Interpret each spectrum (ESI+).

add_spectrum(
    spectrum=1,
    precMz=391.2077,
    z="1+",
    msms=[(81.0336, 43, "C5H5O+"), (86.0965, 75, "C5H12N+"), (116.0706, 193, "C5H10NO2+"), (164.1071, 230, "C10H14NO+"), (194.0813, 65, "C10H12NO3+"), (194.1176, 58, "C11H16NO2+"), (210.1125, 61, "C11H16NO3+"), (212.1282, 108, "C11H18NO3+"), (229.1548, 122, "C11H21N2O3+"), (230.1387, 513, "C11H20NO4+"), (242.1022, 56, "C11H16NO5+"), (307.1646, 1000, "C16H23N2O4+ (loss of CH8O4)"), (337.1755, 82, "C17H25N2O5+ (loss of 3 H2O)"), (355.1866, 664, "C17H27N2O6+ (loss of 2 H2O)"), (373.1970, 142, "C17H29N2O7+ (loss of H2O)"), (391.2072, 49, "C17H31N2O8+ precursor")]
)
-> Ion C17H31N2O8+, likely [M+H]+ of C17H30N2O8; structure open. Class: Carboxylic acids and derivatives. It comes off at 0.9 min.
Possible structures for C17H30N2O8 [M+H]+ (probability): CC(C)CC(NCC(=O)C(O)C(O)C(O)CO)C(=O)N1CCCC1C(=O)O (in silico), p=15%; none of these, p=85%

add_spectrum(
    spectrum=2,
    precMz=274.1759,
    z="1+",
    msms=[(84.0445, 93, "C4H6NO+"), (86.0965, 1000, "C5H12N+"), (115.0866, 955, "C5H11N2O+"), (132.1019, 492, "C6H14NO2+"), (143.0816, 657, "C6H11N2O2+"), (144.0656, 525, "C6H10NO3+"), (157.1337, 305, "C8H17N2O+"), (161.0921, 642, "C6H13N2O3+"), (185.1284, 75, "C9H17N2O2+ (loss of C3H7NO2)"), (203.1391, 244, "C9H19N2O3+ (loss of C3H5NO)"), (257.1492, 53, "C12H21N2O4+ (loss of NH3)"), (274.1758, 120, "C12H24N3O4+ precursor")]
)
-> Composition C12H24N3O4+; not identified further. It comes off at 1.0 min.

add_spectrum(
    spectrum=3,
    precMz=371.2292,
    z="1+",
    msms=[(86.0965, 897, "C5H12N+"), (141.1022, 872, "C7H13N2O+"), (169.0972, 1000, "C8H13N2O2+"), (183.1493, 499, "C10H19N2O+"), (203.1392, 204, "C9H19N2O3+"), (211.1442, 260, "C11H19N2O2+"), (282.1807, 251, "C14H24N3O3+ (loss of C3H7NO2)"), (300.1913, 332, "C14H26N3O4+ (loss of C3H5NO)"), (371.2291, 275, "C17H31N4O5+ precursor")]
)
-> Ion C17H31N4O5+, likely [M+H]+ of C17H30N4O5; structure open. Class: Polypeptides. It comes off at 1.0 min.
Possible structures for C17H30N4O5 [M+H]+ (probability): CC(C)CC(NC(=O)C1CCCN1C(=O)C(C)N)C(=O)NC(C)C(=O)O (in silico), p=16%; none of these, p=84%

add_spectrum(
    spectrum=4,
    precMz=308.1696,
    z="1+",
    msms=[(85.0284, 46, "C4H5O2+"), (86.0965, 296, "C5H12N+"), (97.0284, 92, "C5H5O2+"), (102.0550, 179), (127.0390, 97, "C6H7O3+"), (143.0577, 71), (146.1176, 385, "C7H16NO2+"), (158.1176, 57, "C8H16NO2+"), (168.1019, 48), (212.1282, 152, "C11H18NO3+ (loss of C2H8O4)"), (224.1281, 154, "C12H18NO3+ (loss of CH8O4)"), (230.1388, 175, "C11H20NO4+ (loss of C2H6O3)"), (272.1490, 1000, "C13H22NO5+ (loss of 2 H2O)"), (290.1593, 907, "C13H24NO6+ (loss of H2O)"), (308.1689, 56, "C13H26NO7+ precursor")]
)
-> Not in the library, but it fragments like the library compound (CC(C)CC(NC(C=O)C(O)C(O)C(O)CO)C(=O)O) offset by +14.0157 = +CH2. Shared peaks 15, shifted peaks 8. Likely C13H25NO7, observed as [M+H]+. Likely change: one more CH2 (methylated form or homolog). Treat the relationship as a lead only. It comes off at 0.9 min.

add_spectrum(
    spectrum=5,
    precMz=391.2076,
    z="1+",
    msms=[(86.0965, 73, "C5H12N+"), (116.0706, 228, "C5H10NO2+"), (164.1071, 210, "C10H14NO+"), (170.0812, 69, "C8H12NO3+"), (194.0812, 59, "C10H12NO3+"), (194.1175, 64, "C11H16NO2+"), (210.1125, 69, "C11H16NO3+"), (212.1282, 115, "C11H18NO3+"), (229.1548, 164, "C11H21N2O3+"), (230.1387, 550, "C11H20NO4+"), (242.1021, 56, "C11H16NO5+"), (307.1646, 1000, "C16H23N2O4+ (loss of CH8O4)"), (337.1757, 89, "C17H25N2O5+ (loss of 3 H2O)"), (355.1866, 787, "C17H27N2O6+ (loss of 2 H2O)"), (373.1971, 179, "C17H29N2O7+ (loss of H2O)"), (391.2073, 67, "C17H31N2O8+ precursor")]
)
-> Ion C17H31N2O8+, likely [M+H]+ of C17H30N2O8; structure open. Class: Carboxylic acids and derivatives. It comes off at 1.0 min.
Possible structures for C17H30N2O8 [M+H]+ (probability): CC(C)CC(NCC(=O)C(O)C(O)C(O)CO)C(=O)N1CCCC1C(=O)O (in silico), p=15%; none of these, p=85%

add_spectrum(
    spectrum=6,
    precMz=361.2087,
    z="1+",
    msms=[(83.0605, 150, "C4H7N2+"), (84.0445, 273, "C4H6NO+"), (86.0965, 464, "C5H12N+"), (101.0709, 132, "C4H9N2O+"), (119.0815, 1000, "C4H11N2O2+"), (129.0658, 83, "C5H9N2O2+"), (132.1019, 459, "C6H14NO2+"), (140.0707, 196, "C7H10NO2+"), (164.0343, 220, "C8H6NO3+"), (167.0816, 72, "C8H11N2O2+"), (178.0500, 97, "C9H8NO3+"), (182.0448, 66, "C8H8NO4+"), (184.1081, 253, "C8H14N3O2+"), (185.0927, 112, "C8H13N2O3+"), (195.0765, 406, "C9H11N2O3+"), (197.1285, 148, "C10H17N2O2+"), (202.1188, 79, "C8H16N3O3+"), (212.1031, 281, "C9H14N3O3+"), (213.0869, 90, "C9H13N2O4+"), (215.1391, 72, "C10H19N2O3+"), (230.1136, 934, "C9H16N3O4+"), (242.1500, 179, "C11H20N3O3+"), (243.1338, 116, "C11H19N2O4+"), (283.1286, 209, "C13H19N2O5+ (loss of C2H10N2O)"), (326.1713, 64, "C15H24N3O5+ (loss of H2O + NH3)"), (343.1979, 292, "C15H27N4O5+ (loss of H2O)"), (344.1818, 65, "C15H26N3O6+ (loss of NH3)"), (361.2085, 81, "C15H29N4O6+ precursor")]
)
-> Ion C15H29N4O6+, likely [M+H]+ of C15H28N4O6; structure open. It comes off at 0.9 min.

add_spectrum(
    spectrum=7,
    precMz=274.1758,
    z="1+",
    msms=[(84.0445, 148, "C4H6NO+"), (86.0965, 750, "C5H12N+"), (115.0866, 146, "C5H11N2O+"), (131.1179, 51, "C6H15N2O+"), (132.1019, 70, "C6H14NO2+"), (143.0816, 104, "C6H11N2O2+"), (144.0656, 865, "C6H10NO3+"), (161.0921, 1000, "C6H13N2O3+"), (257.1494, 92, "C12H21N2O4+ (loss of NH3)"), (274.1758, 176, "C12H24N3O4+ precursor")]
)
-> Composition C12H24N3O4+; not identified further. Class: Carboxylic acids and derivatives. It comes off at 0.9 min.

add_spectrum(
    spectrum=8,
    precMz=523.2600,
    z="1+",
    msms=[(84.0444, 322, "C4H6NO+"), (86.0965, 513, "C5H12N+"), (101.0709, 222, "C4H9N2O+"), (120.0655, 447, "C4H10NO3+"), (126.0549, 236, "C6H8NO2+"), (132.1018, 217, "C6H14NO2+"), (136.0392, 193, "C7H6NO2+"), (192.0656, 182, "C10H10NO3+"), (196.1445, 194, "C10H18N3O+"), (197.0919, 322, "C9H13N2O3+"), (197.1284, 329, "C10H17N2O2+"), (221.1282, 202, "C12H17N2O2+"), (227.1027, 246, "C10H15N2O4+"), (239.1390, 208, "C12H19N2O3+"), (242.1497, 465, "C11H20N3O3+"), (243.1338, 542, "C11H19N2O4+"), (260.1601, 195, "C11H22N3O4+"), (276.0974, 319, "C13H14N3O4+"), (280.1297, 181, "C13H18N3O4+"), (294.1079, 296), (307.1644, 237), (308.1239, 374), (338.1347, 259), (343.1985, 199, "C15H27N4O5+"), (425.2036, 204), (439.2187, 1000), (469.2290, 582, "C21H33N4O8+ (loss of 3 H2O)"), (505.2487, 219, "C21H37N4O10+ (loss of H2O)")]
)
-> Ion C21H39N4O11+, likely [M+H]+ of C21H38N4O11; structure open. It comes off at 1.1 min.

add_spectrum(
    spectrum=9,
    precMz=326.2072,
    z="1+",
    msms=[(86.0965, 199, "C5H12N+"), (98.0600, 63, "C5H8NO+"), (116.0706, 197, "C5H10NO2+"), (126.0550, 42, "C6H8NO2+"), (183.1493, 422, "C10H19N2O+"), (211.1443, 438, "C11H19N2O2+"), (213.1234, 1000, "C10H17N2O3+"), (326.2072, 111, "C16H28N3O4+ precursor")]
)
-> Ion C16H28N3O4+, likely [M+H]+ of C16H27N3O4; structure open. Class: Polypeptides. It comes off at 0.9 min.
Possible structures for C16H27N3O4 [M+H]+ (probability): Ile-Pro-Pro, CCC(C)C(N)C(=O)N1CCCC1C(=O)N1CCCC1C(=O)O, p=47%; Leu-Pro-Pro, CC(C)CC(N)C(=O)N1CCCC1C(=O)N1CCCC1C(=O)O, p=32%; none of these, p=21%

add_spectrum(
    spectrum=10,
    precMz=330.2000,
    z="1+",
    msms=[(86.0965, 196, "C5H12N+"), (116.0705, 60, "C5H10NO2+"), (183.1492, 182, "C10H19N2O+"), (199.1076, 68, "C9H15N2O3+"), (211.1441, 176, "C11H19N2O2+"), (217.1184, 1000, "C9H17N2O4+"), (312.1909, 52, "C15H26N3O4+ (loss of H2O)"), (330.2020, 181, "C15H28N3O5+ precursor")]
)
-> Ion C15H28N3O5+, likely [M+H]+ of C15H27N3O5; structure open. Class: Carboxylic acids and derivatives. It comes off at 1.0 min.
Possible structures for C15H27N3O5 [M+H]+ (probability): Ile-Pro-Thr, CCC(C)C(N)C(=O)N1CCCC1C(=O)NC(C(=O)O)C(C)O, p=30%; Leu-Pro-Thr, CC(C)CC(N)C(=O)N1CCCC1C(=O)NC(C(=O)O)C(C)O, p=17%; none of these, p=53%

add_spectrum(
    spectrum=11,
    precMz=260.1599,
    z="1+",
    msms=[(83.0605, 384, "C4H7N2+"), (84.0445, 358, "C4H6NO+"), (86.0965, 832, "C5H12N+"), (101.0710, 362, "C4H9N2O+"), (129.0658, 280, "C5H9N2O2+"), (132.1019, 825, "C6H14NO2+"), (141.0658, 43, "C6H9N2O2+"), (143.1179, 131), (147.0764, 66), (189.1234, 211), (196.1444, 162), (197.1285, 549, "C10H17N2O2+ (loss of CH5NO2)"), (225.1236, 51), (242.1499, 1000, "C11H20N3O3+ (loss of H2O)"), (243.1338, 407, "C11H19N2O4+ (loss of NH3)"), (260.1601, 52, "C11H22N3O4+ precursor")]
)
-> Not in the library, but it fragments like gamma-Glutamylleucine (CC(C)CC(N=C(O)CCC(N)C(=O)O)C(=O)O) offset by -0.9840 = +HN -O. (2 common, 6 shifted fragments) Ion C11H22N3O4+, neutral C11H21N3O4. The formula is firmer than the structure. May be an in-source fragment of scan 8. It comes off at 1.1 min.

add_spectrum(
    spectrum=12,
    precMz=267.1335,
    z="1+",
    msms=[(84.0444, 49, "C4H6NO+"), (120.0808, 705, "C8H10N+"), (166.0863, 1000, "C9H12NO2+"), (203.1177, 41, "C12H15N2O+ (loss of CH2O2 + H2O)"), (221.1286, 176, "C12H17N2O2+ (loss of CH2O2)"), (249.1233, 93, "C13H17N2O3+ (loss of H2O)"), (267.1335, 239, "C13H19N2O4+ precursor")]
)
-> Composition C13H19N2O4+; not identified further. Class: Carboxylic acids and derivatives. It comes off at 1.1 min.

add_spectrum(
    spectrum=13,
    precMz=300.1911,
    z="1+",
    msms=[(86.0965, 150, "C5H12N+"), (183.1492, 113, "C10H19N2O+"), (187.1077, 1000, "C8H15N2O3+"), (211.1440, 104, "C11H19N2O2+ (loss of C3H7NO2)"), (300.1911, 133, "C14H26N3O4+ precursor")]
)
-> Ion C14H26N3O4+, likely [M+H]+ of C14H25N3O4; structure open. It comes off at 0.9 min.

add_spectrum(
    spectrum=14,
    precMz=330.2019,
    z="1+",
    msms=[(86.0965, 199, "C5H12N+"), (116.0706, 55, "C5H10NO2+"), (171.1127, 77, "C8H15N2O2+"), (183.1492, 202, "C10H19N2O+"), (199.1076, 132, "C9H15N2O3+"), (211.1441, 173, "C11H19N2O2+"), (217.1184, 1000, "C9H17N2O4+"), (229.1546, 209, "C11H21N2O3+"), (243.1336, 41, "C11H19N2O4+ (loss of C4H9NO)"), (312.1910, 62, "C15H26N3O4+ (loss of H2O)"), (330.2020, 248, "C15H28N3O5+ precursor")]
)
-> Ion C15H28N3O5+, likely [M+H]+ of C15H27N3O5; structure open. Class: Carboxylic acids and derivatives. It comes off at 1.1 min.
Possible structures for C15H27N3O5 [M+H]+ (probability): Ile-Pro-Thr, CCC(C)C(N)C(=O)N1CCCC1C(=O)NC(C(=O)O)C(C)O, p=30%; Leu-Pro-Thr, CC(C)CC(N)C(=O)N1CCCC1C(=O)NC(C(=O)O)C(C)O, p=17%; none of these, p=53%

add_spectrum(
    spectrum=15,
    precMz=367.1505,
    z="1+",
    msms=[(85.0285, 87, "C4H5O2+"), (130.0652, 193, "C9H8N+"), (132.0808, 116, "C9H10N+"), (144.0808, 225, "C10H10N+"), (146.0601, 290, "C9H8NO+"), (156.0809, 302, "C11H10N+"), (168.0809, 121, "C12H10N+"), (170.0601, 67, "C11H8NO+"), (172.0610, 48, "C7H10NO4+"), (183.0917, 122, "C12H11N2+"), (188.0706, 627, "C11H10NO2+"), (202.0863, 145, "C12H12NO2+"), (218.0660, 124, "C8H12NO6+"), (229.0972, 1000, "C13H13N2O2+"), (230.0814, 68, "C13H12NO3+"), (240.1018, 51, "C15H14NO2+"), (254.0810, 61), (258.1121, 204, "C15H16NO3+"), (271.1074, 97), (276.1227, 202, "C15H18NO4+ (loss of C2H5NO3)"), (296.0908, 58), (301.1174, 48), (303.1335, 93, "C16H19N2O4+ (loss of CH2O2 + H2O)"), (313.1179, 45), (314.1022, 49, "C17H16NO5+ (loss of 2 H2O + NH3)"), (331.1286, 182), (332.1127, 402, "C17H18NO6+ (loss of H2O + NH3)"), (349.1396, 389)]
)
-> [M+H]+ of C17H22N2O7. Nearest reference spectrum 1-beta-D-Glucopyranosyl-L-tryptophan, NC(Cc1cn(C2OC(CO)C(O)C(O)C2O)c2ccccc12)C(=O)O; the fit is partial, so an isomer is as likely. Class: Nucleosides, nucleotides, and analogues / Nucleoside and nucleotide analogues. It comes off at 1.0 min.

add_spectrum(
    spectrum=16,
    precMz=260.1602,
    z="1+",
    msms=[(83.0605, 110, "C4H7N2+"), (84.0445, 107, "C4H6NO+"), (86.0965, 1000, "C5H12N+"), (101.0710, 337, "C4H9N2O+"), (129.0658, 368, "C5H9N2O2+"), (132.1019, 962, "C6H14NO2+"), (143.1179, 428, "C7H15N2O+"), (171.1128, 62, "C8H15N2O2+ (loss of C3H7NO2)"), (189.1234, 696, "C8H17N2O3+ (loss of C3H5NO)"), (196.1445, 53, "C10H18N3O+ (loss of CH2O2 + H2O)"), (197.1285, 157, "C10H17N2O2+ (loss of CH5NO2)"), (215.1393, 46, "C10H19N2O3+ (loss of CH3NO)"), (242.1499, 300, "C11H20N3O3+ (loss of H2O)"), (243.1338, 120, "C11H19N2O4+ (loss of NH3)")]
)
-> Composition C11H22N3O4+; not identified further. It comes off at 0.9 min.

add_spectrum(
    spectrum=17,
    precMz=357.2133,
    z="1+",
    msms=[(83.0605, 195, "C4H7N2+"), (84.0445, 106, "C4H6NO+"), (86.0965, 1000, "C5H12N+"), (116.0706, 48, "C5H10NO2+"), (131.1180, 175, "C6H15N2O+"), (132.1020, 625, "C6H14NO2+"), (180.1133, 349, "C9H14N3O+"), (181.0972, 588, "C9H13N2O2+"), (208.1088, 519, "C10H14N3O2+"), (209.0922, 531, "C10H13N2O3+"), (225.1236, 91, "C11H17N2O3+"), (226.1189, 114, "C10H16N3O3+"), (229.1548, 153, "C11H21N2O3+"), (242.1500, 243, "C11H20N3O3+"), (339.2031, 700, "C16H27N4O4+ (loss of H2O)"), (340.1869, 66, "C16H26N3O5+ (loss of NH3)")]
)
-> Ion C16H29N4O5+, likely [M+H]+ of C16H28N4O5; structure open. It comes off at 0.9 min.
Possible structures for C16H28N4O5 [M+H]+ (probability): Gln-Pro-Leu, CC(C)CC(NC(=O)C1CCCN1C(=O)C(N)CCC(N)=O)C(=O)O, p=27%; Gln-Pro-Ile, CCC(C)C(NC(=O)C1CCCN1C(=O)C(N)CCC(N)=O)C(=O)O, p=15%; none of these, p=58%

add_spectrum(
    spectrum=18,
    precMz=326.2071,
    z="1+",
    msms=[(86.0965, 182, "C5H12N+"), (98.0600, 58, "C5H8NO+"), (116.0706, 200, "C5H10NO2+"), (126.0549, 42, "C6H8NO2+"), (183.1492, 439, "C10H19N2O+"), (211.1442, 443, "C11H19N2O2+"), (213.1234, 1000, "C10H17N2O3+"), (326.2070, 117, "C16H28N3O4+ precursor")]
)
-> Ion C16H28N3O4+, likely [M+H]+ of C16H27N3O4; structure open. Class: Polypeptides. It comes off at 1.0 min.
Possible structures for C16H27N3O4 [M+H]+ (probability): Ile-Pro-Pro, CCC(C)C(N)C(=O)N1CCCC1C(=O)N1CCCC1C(=O)O, p=47%; Leu-Pro-Pro, CC(C)CC(N)C(=O)N1CCCC1C(=O)N1CCCC1C(=O)O, p=32%; none of these, p=21%

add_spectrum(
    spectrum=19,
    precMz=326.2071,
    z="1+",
    msms=[(86.0965, 191, "C5H12N+"), (98.0601, 66, "C5H8NO+"), (116.0706, 198, "C5H10NO2+"), (126.0550, 43, "C6H8NO2+"), (183.1493, 432, "C10H19N2O+"), (211.1443, 427, "C11H19N2O2+"), (213.1234, 1000, "C10H17N2O3+"), (326.2070, 114, "C16H28N3O4+ precursor")]
)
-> Ion C16H28N3O4+, likely [M+H]+ of C16H27N3O4; structure open. It comes off at 1.1 min.
Possible structures for C16H27N3O4 [M+H]+ (probability): Ile-Pro-Pro, CCC(C)C(N)C(=O)N1CCCC1C(=O)N1CCCC1C(=O)O, p=47%; Leu-Pro-Pro, CC(C)CC(N)C(=O)N1CCCC1C(=O)N1CCCC1C(=O)O, p=32%; none of these, p=21%

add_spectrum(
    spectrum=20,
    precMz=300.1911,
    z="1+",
    msms=[(86.0965, 104, "C5H12N+"), (116.0706, 53, "C5H10NO2+"), (141.1022, 496, "C7H13N2O+"), (169.0972, 372, "C8H13N2O2+"), (183.1492, 53, "C10H19N2O+"), (187.1077, 112, "C8H15N2O3+"), (229.1547, 1000, "C11H21N2O3+ (loss of C3H5NO)"), (300.1911, 174, "C14H26N3O4+ precursor")]
)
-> Composition C14H26N3O4+; not identified further. It comes off at 1.0 min.

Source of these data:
Species: Zea mays
Mass spectrometer: Q-Exactive
Preparation in this study: Plant tissue extracts analysed by untargeted LC-MS/MS on a Q-Exactive.
Time: time point T3
Material: seed
Treatment: uninoculated control
Data set: Corn Time Laps II
